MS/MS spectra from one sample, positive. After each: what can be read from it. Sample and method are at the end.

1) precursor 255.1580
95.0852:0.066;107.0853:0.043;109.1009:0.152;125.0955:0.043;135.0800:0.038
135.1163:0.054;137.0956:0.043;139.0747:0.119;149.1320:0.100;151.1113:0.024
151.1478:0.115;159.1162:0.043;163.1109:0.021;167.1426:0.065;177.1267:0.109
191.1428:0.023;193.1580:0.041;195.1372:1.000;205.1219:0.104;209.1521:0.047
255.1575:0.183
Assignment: The ion is C14H23O4+. Estimated probability 0.99. Retention time: 8.5 min.
Peak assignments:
  95.0852 = C7H11+
  107.0853 = C8H11+
  109.1009 = C8H13+
  125.0955 = C8H13O+
  135.1163 = C10H15+
  137.0956 = C9H13O+
  139.0747 = C8H11O2+
  149.1320 = C11H17+
  151.1478 = C11H19+
  159.1162 = C12H15+
  167.1426 = C11H19O+
  177.1267 = C12H17O+
  193.1580 = C13H21O+
  195.1372 = C12H19O2+
  205.1219 = C13H17O2+
  209.1521 = C13H21O2+
  255.1575 = C14H23O4+ (precursor)

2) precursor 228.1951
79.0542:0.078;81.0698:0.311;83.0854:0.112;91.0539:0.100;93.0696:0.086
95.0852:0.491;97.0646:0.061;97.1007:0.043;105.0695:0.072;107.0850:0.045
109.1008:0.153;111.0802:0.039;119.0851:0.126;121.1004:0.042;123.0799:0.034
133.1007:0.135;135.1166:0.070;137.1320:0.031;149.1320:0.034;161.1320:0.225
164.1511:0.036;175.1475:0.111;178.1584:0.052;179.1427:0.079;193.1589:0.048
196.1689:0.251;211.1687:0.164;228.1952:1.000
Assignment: The ion is C13H26NO2+. Estimated probability 1.00. Retention time: 8.5 min.
Peak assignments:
  79.0542 = C6H7+
  81.0698 = C6H9+
  83.0854 = C6H11+
  91.0539 = C7H7+
  93.0696 = C7H9+
  95.0852 = C7H11+
  97.0646 = C6H9O+
  97.1007 = C7H13+
  105.0695 = C8H9+
  107.0850 = C8H11+
  109.1008 = C8H13+
  111.0802 = C7H11O+
  119.0851 = C9H11+
  121.1004 = C9H13+
  123.0799 = C8H11O+
  133.1007 = C10H13+
  135.1166 = C10H15+
  137.1320 = C10H17+
  149.1320 = C11H17+
  161.1320 = C12H17+
  175.1475 = C13H19+
  178.1584 = C12H20N+
  179.1427 = C12H19O+
  193.1589 = C13H21O+
  196.1689 = C12H22NO+
  211.1687 = C13H23O2+
  228.1952 = C13H26NO2+ (precursor)

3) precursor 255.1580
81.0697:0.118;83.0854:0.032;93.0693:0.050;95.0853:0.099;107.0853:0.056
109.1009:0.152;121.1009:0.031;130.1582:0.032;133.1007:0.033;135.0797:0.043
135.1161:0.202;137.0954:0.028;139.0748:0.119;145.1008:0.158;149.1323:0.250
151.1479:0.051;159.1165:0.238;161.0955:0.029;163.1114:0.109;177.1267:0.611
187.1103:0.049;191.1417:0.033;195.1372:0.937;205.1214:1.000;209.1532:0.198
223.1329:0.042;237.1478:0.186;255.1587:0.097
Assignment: The ion is C14H23O4+. Estimated probability 1.00. Retention time: 8.6 min.
Peak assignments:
  81.0697 = C6H9+
  93.0693 = C7H9+
  95.0853 = C7H11+
  107.0853 = C8H11+
  109.1009 = C8H13+
  135.0797 = C9H11O+
  135.1161 = C10H15+
  139.0748 = C8H11O2+
  145.1008 = C11H13+
  149.1323 = C11H17+
  151.1479 = C11H19+
  159.1165 = C12H15+
  163.1114 = C11H15O+
  177.1267 = C12H17O+
  187.1103 = C13H15O+
  195.1372 = C12H19O2+
  205.1214 = C13H17O2+
  209.1532 = C13H21O2+
  223.1329 = C13H19O3+
  237.1478 = C14H21O3+
  255.1587 = C14H23O4+ (precursor)

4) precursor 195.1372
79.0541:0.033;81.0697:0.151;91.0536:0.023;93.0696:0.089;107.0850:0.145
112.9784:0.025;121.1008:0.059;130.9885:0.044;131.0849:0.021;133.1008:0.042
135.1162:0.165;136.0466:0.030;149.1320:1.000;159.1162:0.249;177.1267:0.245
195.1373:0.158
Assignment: The ion is C12H19O2+. Estimated probability 1.00. Retention time: 8.6 min.
Peak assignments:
  81.0697 = C6H9+
  93.0696 = C7H9+
  107.0850 = C8H11+
  121.1008 = C9H13+
  133.1008 = C10H13+
  135.1162 = C10H15+
  149.1320 = C11H17+
  159.1162 = C12H15+
  177.1267 = C12H17O+
  195.1373 = C12H19O2+ (precursor)

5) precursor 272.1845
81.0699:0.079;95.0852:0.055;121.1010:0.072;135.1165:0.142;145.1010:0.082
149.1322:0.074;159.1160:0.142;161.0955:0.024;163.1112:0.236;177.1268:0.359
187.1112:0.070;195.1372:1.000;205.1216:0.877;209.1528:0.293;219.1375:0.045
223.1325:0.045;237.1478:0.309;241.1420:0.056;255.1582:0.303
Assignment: The ion is C14H26NO4+. Estimated probability 1.00. Retention time: 8.7 min.
Peak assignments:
  81.0699 = C6H9+
  95.0852 = C7H11+
  121.1010 = C9H13+
  135.1165 = C10H15+
  145.1010 = C11H13+
  149.1322 = C11H17+
  159.1160 = C12H15+
  163.1112 = C11H15O+
  177.1268 = C12H17O+
  187.1112 = C13H15O+
  195.1372 = C12H19O2+
  205.1216 = C13H17O2+
  209.1528 = C13H21O2+
  219.1375 = C14H19O2+
  223.1325 = C13H19O3+
  237.1478 = C14H21O3+
  241.1420 = C13H21O4+
  255.1582 = C14H23O4+

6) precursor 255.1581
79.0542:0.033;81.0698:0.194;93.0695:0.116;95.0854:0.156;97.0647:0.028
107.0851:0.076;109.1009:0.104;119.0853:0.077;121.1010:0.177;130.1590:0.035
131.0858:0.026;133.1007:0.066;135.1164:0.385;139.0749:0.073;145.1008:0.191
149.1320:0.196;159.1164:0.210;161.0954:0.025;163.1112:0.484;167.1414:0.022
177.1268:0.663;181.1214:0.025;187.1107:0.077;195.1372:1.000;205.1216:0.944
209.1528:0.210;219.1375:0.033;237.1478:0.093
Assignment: The ion is C14H23O4+. Estimated probability 1.00. Retention time: 8.7 min.
Peak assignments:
  81.0698 = C6H9+
  93.0695 = C7H9+
  95.0854 = C7H11+
  107.0851 = C8H11+
  109.1009 = C8H13+
  119.0853 = C9H11+
  121.1010 = C9H13+
  133.1007 = C10H13+
  135.1164 = C10H15+
  139.0749 = C8H11O2+
  145.1008 = C11H13+
  149.1320 = C11H17+
  159.1164 = C12H15+
  163.1112 = C11H15O+
  177.1268 = C12H17O+
  187.1107 = C13H15O+
  195.1372 = C12H19O2+
  205.1216 = C13H17O2+
  209.1528 = C13H21O2+
  237.1478 = C14H21O3+

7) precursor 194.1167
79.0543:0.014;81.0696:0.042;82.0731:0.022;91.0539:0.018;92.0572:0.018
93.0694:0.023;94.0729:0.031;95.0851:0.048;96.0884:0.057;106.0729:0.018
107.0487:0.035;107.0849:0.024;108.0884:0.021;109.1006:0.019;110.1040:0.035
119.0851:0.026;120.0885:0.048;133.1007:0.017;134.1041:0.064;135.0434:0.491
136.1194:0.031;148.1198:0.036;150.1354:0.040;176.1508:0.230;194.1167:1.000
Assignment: The ion is C11H16NO2+. Estimated probability 0.96. Retention time: 9.3 min.
Peak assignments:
  81.0696 = C6H9+
  93.0694 = C7H9+
  95.0851 = C7H11+
  107.0487 = C7H7O+
  107.0849 = C8H11+
  119.0851 = C9H11+
  135.0434 = C8H7O2+
  194.1167 = C11H16NO2+ (precursor)

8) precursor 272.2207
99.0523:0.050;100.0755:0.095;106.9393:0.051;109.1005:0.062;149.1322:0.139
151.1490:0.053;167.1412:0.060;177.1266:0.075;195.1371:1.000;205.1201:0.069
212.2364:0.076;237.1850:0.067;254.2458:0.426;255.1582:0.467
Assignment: The ion is C15H30NO3+. Estimated probability 0.94. Retention time: 9.4 min.
Peak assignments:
  100.0755 = C5H10NO+
  109.1005 = C8H13+
  149.1322 = C11H17+
  177.1266 = C12H17O+
  195.1371 = C12H19O2+

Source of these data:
Source given for the study: environmental samples
MS platform: Q Exactive
This injection: method: C18 reverse phase, positive mode, Q Exactive; material: soil dissolved organic matter; extract: solid phase extraction (PPL), methanol; setting: Amazon rain-forest soil
Data set: Soil DOM
Keywords: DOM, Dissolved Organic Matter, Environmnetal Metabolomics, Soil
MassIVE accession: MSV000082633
